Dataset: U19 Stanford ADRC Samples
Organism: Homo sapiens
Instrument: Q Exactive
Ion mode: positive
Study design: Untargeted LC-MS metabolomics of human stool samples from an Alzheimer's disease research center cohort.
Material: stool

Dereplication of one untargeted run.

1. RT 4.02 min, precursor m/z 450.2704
strong (>30%): 97.1013 [C7H13+] 125.0964 [C8H13O+] 189.1125 [C9H17O4+] 227.1280 [C12H19O4+] 245.1385 [C12H21O5+]
medium (5-30%): 83.0858 [C6H11+] 107.0857 [C8H11+] 171.1017 [C9H15O3+] 246.1424 415.2333 [C21H35O8+ loss of H2O + NH3]
Assignment: Tentative composition C21H40NO9+.

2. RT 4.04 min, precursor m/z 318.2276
strong (>30%): 95.0856 [C7H11+] 139.0757 [C8H11O2+] 153.0911 [C9H13O2+] 201.1643 [C15H21+] 219.1746 [C15H23O+ loss of CH9NO4] 237.1850 [C15H25O2+ loss of CH7NO3] 265.1799 [C16H25O3+ loss of 2 H2O + NH3]
medium (5-30%): 81.0701 [C6H9+] 109.1014 [C8H13+] 283.1899 [C16H27O4+ loss of H2O + NH3]
Assignment: Ion formula C16H32NO5+; adduct and structure open.

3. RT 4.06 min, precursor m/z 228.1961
strong (>30%): 67.0546 [C5H7+] 81.0701 [C6H9+] 83.0857 [C6H11+] 95.0856 [C7H11+] 109.1014 [C8H13+] 175.1484 [C13H19+ loss of 2 H2O + NH3]
medium (5-30%): 69.0702 [C5H9+] 97.1013 [C7H13+] 119.0858 [C9H11+] 193.1591 [C13H21O+ loss of H2O + NH3]
Assignment: Ion formula C13H26NO2+; adduct and structure open. Class: Fatty Acyls.

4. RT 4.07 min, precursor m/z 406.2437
strong (>30%): 125.0963 [C8H13O+] 155.1068 [C9H15O2+] 171.1017 [C9H15O3+] 173.1175 [C9H17O3+] 189.1125 [C9H17O4+]
medium (5-30%): 83.0857 [C6H11+] 97.1013 [C7H13+] 109.1014 [C8H13+] 174.1209 190.1160
Assignment: Ion C19H36NO8+, likely [M+NH4]+ of C19H32O8; structure open.
Ranked candidates for C19H32O8 [M+NH4]+: 9-(8-carboxyoctanoyloxymethoxy)-9-oxononanoic acid, O=C(O)CCCCCCCC(=O)OCOC(=O)CCCCCCCC(=O)O: 0.20; O=C(O)CCCCCCCC(=O)OC(CCCCCCCC(=O)O)C(=O)O (in silico): 0.03; something else: 0.77

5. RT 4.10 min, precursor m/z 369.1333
strong (>30%): 145.0287 [C9H5O2+] 177.0549 [C10H9O3+]
medium (5-30%): 161.0599 [C10H9O2+] 178.0583
Assignment: C21H20O6, [M+H]+: curcumin or an isomer (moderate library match). COc1cc(C=CC(=O)CC(=O)C=Cc2ccc(O)c(OC)c2)ccc1O The spectrum does not separate it from COc1cc(C=CC(=O)C=C(O)C=Cc2ccc(O)c(OC)c2)ccc1O. Compound class: Diarylheptanoids.

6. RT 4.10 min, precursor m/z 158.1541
strong (>30%): 102.0914 [C5H12NO+ loss of C4H8] 158.1540 [C9H20NO+ precursor]
medium (5-30%): 57.0704 [C4H9+]
weak (<5%): 103.0947
Assignment: Ion C9H20NO+, likely [M+H]+ of C9H19NO; structure open.

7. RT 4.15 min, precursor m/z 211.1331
strong (>30%): 67.0547 [C5H7+] 81.0702 [C6H9+] 95.0856 [C7H11+] 105.0336 [C7H5O+] 109.1014 [C8H13+] 149.0600 [C9H9O2+ loss of C3H10O]
medium (5-30%): 55.0549 [C4H7+] 83.0859 [C6H11+] 93.0701 [C7H9+] 107.0859 [C8H11+]
Assignment: Ion formula C12H19O3+; adduct and structure open.

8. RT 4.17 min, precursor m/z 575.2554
strong (>30%): 250.1027 [C17H13FN+] 292.1497 [C20H19FN+] 440.2233
medium (5-30%): 251.1062 276.1183 [C19H15FN+] 293.1531 362.1550 380.1657 422.2126 441.2267
Assignment: Formula C33H35FN2O6, ion [M+H]+. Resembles para-Hydroxyatorvastatin (c1ccccc1-c1c(C(=O)Nc2ccc(O)cc2)c(C(C)C)n(CCC(O)CC(O)CC(=O)O)c1-c1ccc(F)cc1) but not peak for peak; possibly an isomer. Could also be ortho-Hydroxyatorvastatin (CC(C)c1c(C(=O)Nc2ccccc2O)c(-c2ccccc2)c(-c2ccc(F)cc2)n1CCC(O)CC(O)CC(=O)O).

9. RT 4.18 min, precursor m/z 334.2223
strong (>30%): 84.0809 102.0915
medium (5-30%): 83.0857 [C6H11+] 107.0492 [C7H7O+] 111.0808 [C7H11O+] 129.0912 [C7H13O2+] 133.0650 [C9H9O+] 157.0861 [C8H13O3+] 175.0968 [C8H15O4+] 189.1124 [C9H17O4+]
Assignment: Ion formula C16H32NO6+; adduct and structure open.

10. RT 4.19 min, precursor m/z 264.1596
strong (>30%): 134.0967 [C9H12N+] 165.0913 [C10H13O2+ loss of C5H9NO] 183.1019 [C10H15O3+ loss of C5H7N] 264.1595 [C15H22NO3+ precursor]
medium (5-30%): 101.0599 [C5H9O2+] 108.0809 [C7H10N+] 123.0807 [C8H11O+] 125.0600 [C7H9O2+] 137.0966 [C9H13O+] 246.1490 [C15H20NO2+ loss of H2O]
Assignment: Ion formula C15H22NO3+; adduct and structure open.

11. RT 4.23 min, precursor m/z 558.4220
strong (>30%): 59.0496 [C3H7O+] 117.0912 [C6H13O2+]
medium (5-30%): 57.0339 [C3H5O+] 175.1332 [C9H19O3+]
weak (<5%): 115.0756 [C6H11O2+]
Assignment: PPG (9), CC(O)COC(C)COC(C)COC(C)COC(C)COC(C)COC(C)COC(C)COC(C)CO; C27H56O10, [M+NH4]+. No standard was run. Class: Organooxygen compounds.
Ranked candidates for C27H56O10 [M+NH4]+: PPG (9), CC(O)COC(C)COC(C)COC(C)COC(C)COC(C)COC(C)COC(C)COC(C)CO: 0.96; something else: 0.04

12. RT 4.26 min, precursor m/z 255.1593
strong (>30%): 195.1384 [C12H19O2+ loss of C2H4O2]
medium (5-30%): 57.0704 [C4H9+] 95.0856 [C7H11+] 109.1014 [C8H13+] 123.0807 [C8H11O+] 137.0964 [C9H13O+] 139.0757 [C8H11O2+] 149.1326 [C11H17+] 196.1419 255.1595 [C14H23O4+ precursor]
Assignment: Ion formula C14H23O4+; adduct and structure open.
